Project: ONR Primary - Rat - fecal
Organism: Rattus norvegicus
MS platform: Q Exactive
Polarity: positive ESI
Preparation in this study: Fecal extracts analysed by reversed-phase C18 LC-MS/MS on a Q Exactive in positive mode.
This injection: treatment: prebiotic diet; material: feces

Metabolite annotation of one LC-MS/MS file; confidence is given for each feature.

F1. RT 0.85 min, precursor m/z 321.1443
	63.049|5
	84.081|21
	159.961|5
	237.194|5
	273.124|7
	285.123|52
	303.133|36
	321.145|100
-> Tentative composition C16H21N2O5+.
Chance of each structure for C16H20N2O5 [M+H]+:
- Cc1ncc(CO)c(Cc2nc(C)c(O)c(CO)c2CO)c1O (0.19)
- Cc1ncc(CO)c(CO)c1Oc1c(C)ncc(CO)c1CO (0.05)
- Cc1ncc(Cc2nc(C)c(O)c(CO)c2CO)c(CO)c1O (0.04)
- OCC1C(O)C(O)C(O)c2nc(C(O)Cc3ccccc3)cn21 (0.04)
- none of these (0.68)

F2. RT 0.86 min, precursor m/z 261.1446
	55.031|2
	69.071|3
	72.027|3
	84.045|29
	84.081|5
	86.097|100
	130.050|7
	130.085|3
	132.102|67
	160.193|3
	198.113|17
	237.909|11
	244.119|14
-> [M+H]+, C11H20N2O5, CC(C)CC(NC(=O)CCC(N)C(=O)O)C(=O)O, gamma-Glutamylleucine [level 2] Stereochemistry is not determined. Belongs to Organic acids and derivatives / Carboxylic acids and derivatives.

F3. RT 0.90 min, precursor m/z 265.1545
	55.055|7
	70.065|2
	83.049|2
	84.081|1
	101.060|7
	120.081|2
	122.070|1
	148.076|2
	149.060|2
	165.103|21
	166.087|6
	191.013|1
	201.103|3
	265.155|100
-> The ion is C14H21N2O3+.

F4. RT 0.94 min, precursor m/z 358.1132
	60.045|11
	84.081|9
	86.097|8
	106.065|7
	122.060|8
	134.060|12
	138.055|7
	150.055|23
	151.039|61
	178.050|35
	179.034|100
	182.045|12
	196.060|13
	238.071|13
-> The ion is C15H20NO9+. Class: Carboxylic acids and derivatives.

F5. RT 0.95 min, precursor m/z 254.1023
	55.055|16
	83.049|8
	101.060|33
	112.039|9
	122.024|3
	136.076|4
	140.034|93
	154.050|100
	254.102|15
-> The ion is C12H16NO5+. Class: Pyridines and derivatives.

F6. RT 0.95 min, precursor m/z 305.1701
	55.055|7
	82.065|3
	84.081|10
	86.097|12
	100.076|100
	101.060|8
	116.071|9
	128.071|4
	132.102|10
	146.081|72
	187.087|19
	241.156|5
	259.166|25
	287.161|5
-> Likely formula C13H24N2O6 ([M+H]+, ion C13H25N2O6+). Class: Carboxylic acids and derivatives.
Chance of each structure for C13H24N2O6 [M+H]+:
- CCC(C)C(NC(=O)C(NC(C)C(=O)O)C(C)O)C(=O)O (in silico) (0.05)
- CCC(C)C(NC(=O)C(C)NC(C(=O)O)C(C)O)C(=O)O (in silico) (0.05)
- none of these (0.90)

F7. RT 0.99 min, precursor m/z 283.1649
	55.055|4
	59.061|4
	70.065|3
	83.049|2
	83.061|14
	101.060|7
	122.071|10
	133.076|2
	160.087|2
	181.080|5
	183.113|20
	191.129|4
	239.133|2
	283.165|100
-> The ion is C14H23N2O4+. This ion alone may not settle the call.

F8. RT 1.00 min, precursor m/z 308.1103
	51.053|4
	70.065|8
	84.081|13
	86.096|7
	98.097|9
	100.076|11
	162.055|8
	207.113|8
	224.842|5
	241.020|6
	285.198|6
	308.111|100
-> The ion is C13H19NNaO6+. This ion alone may not settle the call.

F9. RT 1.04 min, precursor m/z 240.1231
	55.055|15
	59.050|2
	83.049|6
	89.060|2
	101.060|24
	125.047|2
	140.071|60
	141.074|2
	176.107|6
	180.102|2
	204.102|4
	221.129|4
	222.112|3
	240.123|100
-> The ion is C12H18NO4+.
Chance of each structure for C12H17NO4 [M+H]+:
- CCc1c(O)c(=O)ccn1CCCCC(=O)O (in silico) (0.17)
- none of these (0.83)

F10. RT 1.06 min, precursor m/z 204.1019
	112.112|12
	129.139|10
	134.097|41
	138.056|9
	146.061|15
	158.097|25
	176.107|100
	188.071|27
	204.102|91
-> The ion is C12H14NO2+.

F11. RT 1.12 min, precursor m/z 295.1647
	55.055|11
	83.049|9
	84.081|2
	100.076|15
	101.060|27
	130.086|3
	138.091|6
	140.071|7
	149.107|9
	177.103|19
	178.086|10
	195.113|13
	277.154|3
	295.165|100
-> The ion is C15H23N2O4+.

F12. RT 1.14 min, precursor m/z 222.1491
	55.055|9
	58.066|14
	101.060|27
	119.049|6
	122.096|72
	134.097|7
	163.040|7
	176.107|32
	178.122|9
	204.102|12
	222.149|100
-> The ion is C13H20NO2+.

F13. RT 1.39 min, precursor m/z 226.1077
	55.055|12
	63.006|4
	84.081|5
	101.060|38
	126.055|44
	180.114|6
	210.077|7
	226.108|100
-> Likely formula C11H15NO4 ([M+H]+, ion C11H16NO4+).
Chance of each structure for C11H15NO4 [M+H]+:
- 5-(3-hydroxy-2-methyl-4-oxo-1-pyridinyl)pentanoic acid, Cc1c(O)c(=O)ccn1CCCCC(=O)O (0.12)
- Cc1cc(O)cc(=O)n1CCCCC(=O)O (in silico) (0.06)
- none of these (0.82)

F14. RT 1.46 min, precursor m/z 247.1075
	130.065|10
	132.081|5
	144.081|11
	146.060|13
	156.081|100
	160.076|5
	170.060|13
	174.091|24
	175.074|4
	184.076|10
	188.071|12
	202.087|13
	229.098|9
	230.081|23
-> Likely formula C13H14N2O3 ([M+H]+, ion C13H15N2O3+).
Chance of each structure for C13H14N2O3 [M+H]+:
- O=C(O)C1Cc2c([nH]c3ccccc23)C(CO)N1 (0.43)
- 2-amino-5-(1H-indol-3-yl)-4-oxopentanoic acid, NC(CC(=O)Cc1c[nH]c2ccccc12)C(=O)O (0.04)
- none of these (0.53)

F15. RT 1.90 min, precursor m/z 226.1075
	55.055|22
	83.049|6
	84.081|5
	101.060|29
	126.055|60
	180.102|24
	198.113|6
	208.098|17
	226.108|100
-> Likely formula C11H15NO4 ([M+H]+, ion C11H16NO4+).
Chance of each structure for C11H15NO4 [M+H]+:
- 5-(3-hydroxy-2-methyl-4-oxo-1-pyridinyl)pentanoic acid, Cc1c(O)c(=O)ccn1CCCCC(=O)O (0.16)
- Cc1cc(O)cc(=O)n1CCCCC(=O)O (in silico) (0.06)
- none of these (0.78)

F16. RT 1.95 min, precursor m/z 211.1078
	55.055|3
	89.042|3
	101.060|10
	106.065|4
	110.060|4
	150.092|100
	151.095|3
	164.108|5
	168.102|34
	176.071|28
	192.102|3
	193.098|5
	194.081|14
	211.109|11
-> Likely formula C10H14N2O3 ([M+H]+, ion C10H15N2O3+).
Chance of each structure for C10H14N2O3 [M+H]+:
- NC(=O)c1ccn(CCCCC(=O)O)c1 (in silico) (0.10)
- none of these (0.90)

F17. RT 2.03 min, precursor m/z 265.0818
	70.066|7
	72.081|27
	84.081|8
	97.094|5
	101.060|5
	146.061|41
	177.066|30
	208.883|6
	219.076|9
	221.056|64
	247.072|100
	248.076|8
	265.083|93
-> Tentative composition C12H13N2O5+.

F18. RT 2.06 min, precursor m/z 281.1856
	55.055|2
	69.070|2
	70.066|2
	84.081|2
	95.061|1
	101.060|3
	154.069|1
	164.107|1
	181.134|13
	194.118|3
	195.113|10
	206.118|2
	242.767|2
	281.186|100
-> Tentative composition C15H25N2O3+.

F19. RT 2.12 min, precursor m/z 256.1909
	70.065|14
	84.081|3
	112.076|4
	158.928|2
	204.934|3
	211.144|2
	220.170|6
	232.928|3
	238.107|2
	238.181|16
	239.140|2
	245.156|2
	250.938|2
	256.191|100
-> The ion is C14H26NO3+.

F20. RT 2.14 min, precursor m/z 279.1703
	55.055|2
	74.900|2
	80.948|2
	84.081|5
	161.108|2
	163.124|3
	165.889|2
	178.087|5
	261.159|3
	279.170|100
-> Tentative composition C15H23N2O3+.

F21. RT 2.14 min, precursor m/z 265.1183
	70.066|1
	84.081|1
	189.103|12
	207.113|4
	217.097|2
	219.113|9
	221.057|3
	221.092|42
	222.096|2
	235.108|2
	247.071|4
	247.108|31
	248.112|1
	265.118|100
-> Tentative composition C13H17N2O4+. This ion alone may not settle the call.

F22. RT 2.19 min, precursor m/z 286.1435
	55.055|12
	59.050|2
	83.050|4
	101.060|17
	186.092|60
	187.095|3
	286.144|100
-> The ion is C17H20NO3+.

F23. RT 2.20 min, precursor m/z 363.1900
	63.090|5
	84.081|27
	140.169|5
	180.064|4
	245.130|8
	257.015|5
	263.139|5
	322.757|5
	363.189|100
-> No confident match or formula.

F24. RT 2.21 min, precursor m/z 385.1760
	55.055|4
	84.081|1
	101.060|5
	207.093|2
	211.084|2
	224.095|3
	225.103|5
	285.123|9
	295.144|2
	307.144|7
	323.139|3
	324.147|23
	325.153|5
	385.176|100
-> Level 4: C21H24N2O5 | [M+H]+.

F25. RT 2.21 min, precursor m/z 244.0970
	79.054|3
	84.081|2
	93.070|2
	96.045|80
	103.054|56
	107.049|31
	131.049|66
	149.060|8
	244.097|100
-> The ion is C14H14NO3+. Class: Phenylpropanoic acids.
Chance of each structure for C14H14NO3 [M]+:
- 2-(3-hydroxypyridin-1-ium-1-yl)-3-phenylpropanoate, O=C(O)C(Cc1ccccc1)[n+]1cccc(O)c1 (0.30)
- none of these (0.70)

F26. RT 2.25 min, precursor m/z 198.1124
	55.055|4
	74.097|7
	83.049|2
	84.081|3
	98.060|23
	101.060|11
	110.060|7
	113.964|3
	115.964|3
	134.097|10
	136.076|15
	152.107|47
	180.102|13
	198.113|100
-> The ion is C10H16NO3+.

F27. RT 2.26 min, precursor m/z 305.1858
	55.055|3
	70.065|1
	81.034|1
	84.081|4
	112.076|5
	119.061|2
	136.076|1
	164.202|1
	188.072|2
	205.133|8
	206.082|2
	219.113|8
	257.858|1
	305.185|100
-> The ion is C17H25N2O3+.

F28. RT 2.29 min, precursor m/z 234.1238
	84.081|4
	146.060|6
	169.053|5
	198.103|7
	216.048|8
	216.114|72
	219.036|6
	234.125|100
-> Tentative composition C12H16N3O2+.

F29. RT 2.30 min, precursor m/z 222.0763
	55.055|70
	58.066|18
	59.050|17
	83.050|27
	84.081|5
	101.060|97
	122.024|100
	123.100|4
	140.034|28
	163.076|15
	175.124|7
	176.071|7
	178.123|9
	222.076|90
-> The ion is C11H12NO4+. This ion alone may not settle the call.

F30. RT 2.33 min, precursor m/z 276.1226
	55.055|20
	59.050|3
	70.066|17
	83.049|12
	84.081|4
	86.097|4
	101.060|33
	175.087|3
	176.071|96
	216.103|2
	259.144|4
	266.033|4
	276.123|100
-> The ion is C15H18NO4+.

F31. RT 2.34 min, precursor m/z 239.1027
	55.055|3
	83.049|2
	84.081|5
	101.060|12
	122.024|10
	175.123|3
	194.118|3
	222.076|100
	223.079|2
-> The ion is C11H15N2O4+.

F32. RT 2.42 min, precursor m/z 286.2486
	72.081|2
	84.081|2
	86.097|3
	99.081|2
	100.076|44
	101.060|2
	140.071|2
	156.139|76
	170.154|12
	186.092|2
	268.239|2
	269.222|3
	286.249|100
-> Likely formula C15H31N3O2 ([M+H]+, ion C15H32N3O2+).
Chance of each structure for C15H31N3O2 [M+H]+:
- CCCCCC(=O)NCCCCNCCCNC(C)=O (in silico) (0.09)
- CC(=O)NCCCCNCCCNC(=O)C(C)C(C)C (in silico) (0.04)
- CCCCCC(=O)NCCCNCCCCNC(C)=O (in silico) (0.04)
- CC(=O)NCCCNCCCCNC(=O)C(C)C(C)C (in silico) (0.03)
- none of these (0.80)

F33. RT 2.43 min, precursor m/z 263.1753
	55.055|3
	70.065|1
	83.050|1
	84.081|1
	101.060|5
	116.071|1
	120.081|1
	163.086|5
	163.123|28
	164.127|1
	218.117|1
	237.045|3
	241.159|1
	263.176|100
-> The ion is C15H23N2O2+.
Chance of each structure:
- CN1CCCC1c1ccc[n+](CCCCC(=O)O)c1 as [M]+ (in silico) (0.10)
- 5-hydroxy-1-(4-phenylpiperazin-1-yl)pentan-1-one, O=C(CCCCO)N1CCN(c2ccccc2)CC1 as [M+H]+ (0.05)
- O=C(CCCCO)N1CCCCC1c1cccnc1 as [M+H]+ (in silico) (0.03)
- none of these (0.82)
